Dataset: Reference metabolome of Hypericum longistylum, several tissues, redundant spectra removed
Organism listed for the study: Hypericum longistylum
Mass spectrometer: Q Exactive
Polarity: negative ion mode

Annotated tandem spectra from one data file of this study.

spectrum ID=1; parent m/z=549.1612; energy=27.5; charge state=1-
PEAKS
59.0138 : 10% C2H3O2-
61.9883 : 8%
253.0510 : 7% C15H9O4-
256.0375 : 19% C14H8O5-•
257.0456 : 36% C14H9O5-
288.0276 : 18% C14H8O7-•
327.0875 : 100% C18H15O6-
328.0903 : 14%
369.0979 : 9% C20H17O7- (C6H12O6 lost)
489.1404 : 7% C24H25O11- (C2H4O2 lost)
Annotation: Ion formula C26H29O13-; adduct and structure open. (p = 1.00)

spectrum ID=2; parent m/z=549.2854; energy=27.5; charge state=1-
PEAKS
119.0505 : 7% C8H7O-
145.0298 : 100% C9H5O2-
147.0455 : 20% C9H7O2-
173.0246 : 29%
309.1132 : 6% C19H17O4-
317.1760 : 18% C19H25O4-
323.1653 : 8% C21H23O3-
463.2127 : 68% C28H31O6- (C5H10O lost)
464.2160 : 13%
549.2847 : 62% C33H41O7- precursor
Annotation: C33H41O7-; most likely C33H42O7 as [M-H]-. No structure assigned. (p = 1.00)

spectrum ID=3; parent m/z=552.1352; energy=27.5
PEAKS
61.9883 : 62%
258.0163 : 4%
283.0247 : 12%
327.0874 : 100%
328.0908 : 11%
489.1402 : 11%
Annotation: Unassigned.
